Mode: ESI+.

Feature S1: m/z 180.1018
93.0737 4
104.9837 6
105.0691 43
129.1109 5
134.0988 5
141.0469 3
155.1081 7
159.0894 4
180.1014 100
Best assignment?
Composition C10H14NO2+; not identified further. Confidence 0.98. Eluted at 1.1 min.
Peak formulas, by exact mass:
- 105.0691: C8H9+ loss of C2H5NO2
- 180.1014: C10H14NO2+ precursor

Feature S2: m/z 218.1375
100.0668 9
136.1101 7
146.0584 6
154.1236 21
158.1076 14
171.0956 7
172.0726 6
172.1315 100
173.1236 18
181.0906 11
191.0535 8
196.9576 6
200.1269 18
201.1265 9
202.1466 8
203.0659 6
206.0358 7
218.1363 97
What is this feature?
Composition C10H20NO4+; not identified further. Confidence 0.99. Eluted at 1.8 min.
Peak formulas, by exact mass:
- 154.1236: C9H16NO+ loss of CH2O2 + H2O
- 172.1315: C9H18NO2+ loss of CH2O2
- 200.1269: C10H18NO3+ loss of H2O
- 218.1363: C10H20NO4+ precursor

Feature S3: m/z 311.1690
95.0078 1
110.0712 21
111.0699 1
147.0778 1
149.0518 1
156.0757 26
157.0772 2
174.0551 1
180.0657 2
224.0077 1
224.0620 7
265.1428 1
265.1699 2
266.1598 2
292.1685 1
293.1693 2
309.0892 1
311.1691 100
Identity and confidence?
C14H23N4O4+; most likely C14H22N4O4 as [M+H]+. No structure assigned. Confidence 0.94. Eluted at 2.0 min.
Structure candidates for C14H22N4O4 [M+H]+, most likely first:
- 5% CC(C)CCNC(=O)CC(=O)NC(Cc1cnc[nH]1)C(=O)O (in silico)
- 5% CCCCCNC(=O)CC(=O)NC(Cc1cnc[nH]1)C(=O)O (in silico)
- 90% not listed
Peak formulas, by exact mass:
- 110.0712: C5H8N3+
- 147.0778: C5H11N2O3+
- 156.0757: C6H10N3O2+
- 180.0657: C9H10NO3+
- 311.1691: C14H23N4O4+ precursor

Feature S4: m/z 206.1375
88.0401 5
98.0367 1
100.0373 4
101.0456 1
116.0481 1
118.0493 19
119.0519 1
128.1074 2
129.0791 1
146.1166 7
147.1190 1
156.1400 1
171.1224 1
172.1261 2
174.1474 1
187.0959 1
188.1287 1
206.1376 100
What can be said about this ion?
Composition C9H20NO4+; not identified further. Confidence 0.99. Eluted at 2.3 min.
Peak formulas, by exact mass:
- 88.0401: C3H6NO2+
- 118.0493: C4H8NO3+ loss of C5H12O
- 128.1074: C7H14NO+ loss of C2H6O3
- 146.1166: C7H16NO2+ loss of C2H4O2
- 188.1287: C9H18NO3+ loss of H2O
- 206.1376: C9H20NO4+ precursor

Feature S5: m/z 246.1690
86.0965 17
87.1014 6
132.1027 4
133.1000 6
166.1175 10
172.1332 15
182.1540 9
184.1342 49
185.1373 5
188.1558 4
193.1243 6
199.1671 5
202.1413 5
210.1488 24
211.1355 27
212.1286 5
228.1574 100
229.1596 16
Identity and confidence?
Composition C12H24NO4+; not identified further. Confidence 0.97. Eluted at 2.3 min.
Peak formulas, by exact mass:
- 86.0965: C5H12N+
- 132.1027: C6H14NO2+
- 133.1000: C10H13+
- 172.1332: C9H18NO2+ loss of C3H6O2
- 182.1540: C11H20NO+ loss of CH2O2 + H2O
- 184.1342: C10H18NO2+ loss of C2H6O2
- 193.1243: C12H17O2+ loss of 2 H2O + NH3
- 210.1488: C12H20NO2+ loss of 2 H2O
- 212.1286: C11H18NO3+ loss of CH6O
- 228.1574: C12H22NO3+ loss of H2O

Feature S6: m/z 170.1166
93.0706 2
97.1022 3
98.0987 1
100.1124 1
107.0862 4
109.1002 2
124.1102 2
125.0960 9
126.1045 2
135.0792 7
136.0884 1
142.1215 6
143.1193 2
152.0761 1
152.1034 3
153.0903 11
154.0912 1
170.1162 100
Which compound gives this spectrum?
Composition C9H16NO2+; not identified further. Confidence 1.00. Eluted at 2.5 min.
Peak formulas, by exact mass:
- 93.0706: C7H9+ loss of C2H7NO2
- 97.1022: C7H13+ loss of C2H3NO2
- 100.1124: C6H14N+ loss of C3H2O2
- 107.0862: C8H11+ loss of CH5NO2
- 109.1002: C8H13+ loss of CH3NO2
- 125.0960: C8H13O+ loss of CH3NO
- 135.0792: C9H11O+ loss of H2O + NH3
- 142.1215: C8H16NO+ loss of CO
- 153.0903: C9H13O2+ loss of NH3
- 170.1162: C9H16NO2+ precursor

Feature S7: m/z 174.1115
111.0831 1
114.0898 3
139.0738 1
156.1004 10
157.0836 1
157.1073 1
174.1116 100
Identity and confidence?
C8H16NO3+; most likely C8H15NO3 as [M+H]+. No structure assigned. Confidence 0.94. Eluted at 2.7 min.
Peak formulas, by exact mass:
- 114.0898: C6H12NO+ loss of C2H4O2
- 139.0738: C8H11O2+ loss of H2O + NH3
- 156.1004: C8H14NO2+ loss of H2O
- 174.1116: C8H16NO3+ precursor

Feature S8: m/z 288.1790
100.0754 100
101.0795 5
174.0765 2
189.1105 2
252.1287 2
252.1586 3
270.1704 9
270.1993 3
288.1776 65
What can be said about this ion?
C14H26NO5+; most likely C14H25NO5 as [M+H]+. No structure assigned. Confidence 0.93. Eluted at 3.0 min.
Peak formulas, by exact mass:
- 100.0754: C5H10NO+
- 270.1704: C14H24NO4+ loss of H2O
- 288.1776: C14H26NO5+ precursor

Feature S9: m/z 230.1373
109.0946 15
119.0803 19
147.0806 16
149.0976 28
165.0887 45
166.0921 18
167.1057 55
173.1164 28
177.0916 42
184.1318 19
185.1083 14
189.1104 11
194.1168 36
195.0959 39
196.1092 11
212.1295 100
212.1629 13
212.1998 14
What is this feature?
Composition C11H20NO4+; not identified further. Confidence 0.94. Eluted at 3.1 min.
Peak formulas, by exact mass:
- 147.0806: C10H11O+ loss of CH9NO3
- 149.0976: C10H13O+ loss of CH7NO3
- 167.1057: C10H15O2+ loss of CH5NO2
- 173.1164: C9H17O3+ loss of C2H3NO
- 177.0916: C11H13O2+ loss of 2 H2O + NH3
- 184.1318: C10H18NO2+ loss of CH2O2
- 189.1104: C9H17O4+ loss of C2H3N
- 194.1168: C11H16NO2+ loss of 2 H2O
- 212.1295: C11H18NO3+ loss of H2O

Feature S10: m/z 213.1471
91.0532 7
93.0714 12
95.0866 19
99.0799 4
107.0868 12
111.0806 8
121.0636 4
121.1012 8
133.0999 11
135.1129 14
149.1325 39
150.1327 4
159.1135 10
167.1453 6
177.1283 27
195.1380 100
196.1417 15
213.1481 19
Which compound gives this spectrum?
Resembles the [M+H]+ spectrum of Loliolide (CC1(C)CC(O)CC2(C)OC(=O)C=C12, m/z 197.1172); the precursor differs by +CH4. Formula C12H20O3, [M+H]+. The formula is firmer than the structure. Eluted at 4.1 min.
Peak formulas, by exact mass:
- 91.0532: C7H7+
- 93.0714: C7H9+
- 95.0866: C7H11+
- 99.0799: C6H11O+
- 107.0868: C8H11+
- 111.0806: C7H11O+
- 121.1012: C9H13+ loss of C3H8O3
- 133.0999: C10H13+ loss of C2H8O3
- 149.1325: C11H17+ loss of CH2O2 + H2O
- 177.1283: C12H17O+ loss of 2 H2O
- 195.1380: C12H19O2+ loss of H2O
- 213.1481: C12H21O3+ precursor

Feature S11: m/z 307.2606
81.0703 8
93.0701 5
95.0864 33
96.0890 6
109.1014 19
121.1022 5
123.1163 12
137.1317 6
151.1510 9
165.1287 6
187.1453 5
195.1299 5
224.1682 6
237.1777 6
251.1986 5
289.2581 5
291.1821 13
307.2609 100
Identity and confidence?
Composition C20H35O2+; not identified further. Confidence 0.93. Eluted at 6.5 min.
Peak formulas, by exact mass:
- 81.0703: C6H9+
- 93.0701: C7H9+
- 95.0864: C7H11+
- 109.1014: C8H13+
- 121.1022: C9H13+
- 123.1163: C9H15+
- 137.1317: C10H17+
- 165.1287: C11H17O+
- 251.1986: C16H27O2+ loss of C4H8

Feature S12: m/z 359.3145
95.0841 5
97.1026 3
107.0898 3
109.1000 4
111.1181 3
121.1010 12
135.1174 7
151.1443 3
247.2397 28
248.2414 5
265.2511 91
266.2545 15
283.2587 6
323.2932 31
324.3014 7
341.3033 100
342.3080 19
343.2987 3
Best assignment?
C21H43O4+; most likely C21H42O4 as [M+H]+. No structure assigned. Class: Fatty Acyls. Confidence 0.94. Eluted at 6.7 min.
Peak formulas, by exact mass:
- 95.0841: C7H11+
- 121.1010: C9H13+
- 135.1174: C10H15+
- 247.2397: C18H31+
- 265.2511: C18H33O+ loss of C3H10O3
- 323.2932: C21H39O2+ loss of 2 H2O
- 341.3033: C21H41O3+ loss of H2O

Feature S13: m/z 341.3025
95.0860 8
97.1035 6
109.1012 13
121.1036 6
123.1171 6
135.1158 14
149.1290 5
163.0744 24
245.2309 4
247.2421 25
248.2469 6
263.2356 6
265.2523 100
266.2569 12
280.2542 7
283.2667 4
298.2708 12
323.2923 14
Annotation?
Composition C21H41O3+; not identified further. Class: Fatty Acyls. Confidence 1.00. Co-elutes with S12, which gives this ion as a fragment: possibly formed in the source. Eluted at 6.7 min.
Peak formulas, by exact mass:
- 95.0860: C7H11+
- 109.1012: C8H13+
- 123.1171: C9H15+
- 135.1158: C10H15+
- 247.2421: C18H31+ loss of C3H10O3
- 263.2356: C18H31O+ loss of C3H10O2
- 265.2523: C18H33O+ loss of C3H8O2
- 323.2923: C21H39O2+ loss of H2O

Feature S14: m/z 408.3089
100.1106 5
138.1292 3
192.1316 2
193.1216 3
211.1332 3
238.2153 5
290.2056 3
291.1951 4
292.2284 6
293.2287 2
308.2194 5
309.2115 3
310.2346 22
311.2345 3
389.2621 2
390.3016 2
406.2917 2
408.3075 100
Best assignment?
Precursor ion composition C24H42NO4+; no structure assigned. Eluted at 6.9 min.
Peak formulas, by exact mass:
- 100.1106: C6H14N+
- 138.1292: C9H16N+
- 193.1216: C12H17O2+
- 211.1332: C12H19O3+
- 238.2153: C15H28NO+
- 291.1951: C18H27O3+
- 292.2284: C18H30NO2+
- 293.2287: C22H29+
- 308.2194: C18H30NO3+
- 310.2346: C18H32NO3+ loss of C6H10O
- 311.2345: C22H31O+ loss of C2H11NO3
- 390.3016: C24H40NO3+ loss of H2O
- 408.3075: C24H42NO4+ precursor

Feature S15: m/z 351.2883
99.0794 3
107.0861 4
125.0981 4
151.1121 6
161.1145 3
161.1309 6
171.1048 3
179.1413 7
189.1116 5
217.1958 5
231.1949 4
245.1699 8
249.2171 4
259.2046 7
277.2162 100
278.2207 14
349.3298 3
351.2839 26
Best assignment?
Composition C22H39O3+; not identified further. Confidence 0.98. Eluted at 7.8 min.
Peak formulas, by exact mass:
- 151.1121: C10H15O+
- 161.1309: C12H17+
- 179.1413: C12H19O+
- 217.1958: C16H25+
- 231.1949: C13H27O3+
- 277.2162: C18H29O2+ loss of C4H10O

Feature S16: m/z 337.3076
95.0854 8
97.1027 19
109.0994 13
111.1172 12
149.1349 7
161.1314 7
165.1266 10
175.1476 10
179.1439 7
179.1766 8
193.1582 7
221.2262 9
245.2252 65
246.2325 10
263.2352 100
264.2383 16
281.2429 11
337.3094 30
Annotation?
Composition C22H41O2+; not identified further. Class: Fatty Acyls. Confidence 0.97. Eluted at 7.8 min.
Peak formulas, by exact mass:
- 95.0854: C7H11+
- 97.1027: C7H13+
- 111.1172: C8H15+
- 161.1314: C12H17+
- 165.1266: C11H17O+
- 175.1476: C13H19+
- 179.1439: C12H19O+
- 193.1582: C13H21O+
- 221.2262: C16H29+
- 263.2352: C18H31O+ loss of C4H10O
- 337.3094: C22H41O2+ precursor

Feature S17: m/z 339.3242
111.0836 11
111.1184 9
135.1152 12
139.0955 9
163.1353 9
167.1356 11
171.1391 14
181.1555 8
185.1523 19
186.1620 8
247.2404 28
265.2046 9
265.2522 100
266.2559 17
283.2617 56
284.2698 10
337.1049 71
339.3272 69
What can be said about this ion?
Composition C22H43O2+; not identified further. Class: Fatty Acyls. Confidence 0.90. Eluted at 8.2 min.
Peak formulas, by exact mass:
- 111.1184: C8H15+
- 135.1152: C10H15+
- 171.1391: C10H19O2+
- 185.1523: C11H21O2+
- 265.2522: C18H33O+ loss of C4H10O
- 283.2617: C18H35O2+ loss of C4H8
- 339.3272: C22H43O2+ precursor

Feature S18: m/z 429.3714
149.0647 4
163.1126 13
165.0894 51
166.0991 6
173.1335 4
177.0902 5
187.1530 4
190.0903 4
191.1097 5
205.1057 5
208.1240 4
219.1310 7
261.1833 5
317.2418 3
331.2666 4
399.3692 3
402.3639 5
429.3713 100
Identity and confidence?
Composition C29H49O2+; not identified further. Confidence 0.91. Eluted at 9.1 min.
Peak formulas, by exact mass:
- 163.1126: C11H15O+
- 165.0894: C10H13O2+
- 173.1335: C13H17+
- 177.0902: C11H13O2+
- 261.1833: C17H25O2+
- 331.2666: C22H35O2+ loss of C7H14
- 429.3713: C29H49O2+ precursor

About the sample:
Source: Homo sapiens
Instrument: maXis
Clinical group: deceased
Material: skin swab
Method: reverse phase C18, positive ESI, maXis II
Treatment: decomposition of donor body outdoors
Extract: 80% methanol
Project: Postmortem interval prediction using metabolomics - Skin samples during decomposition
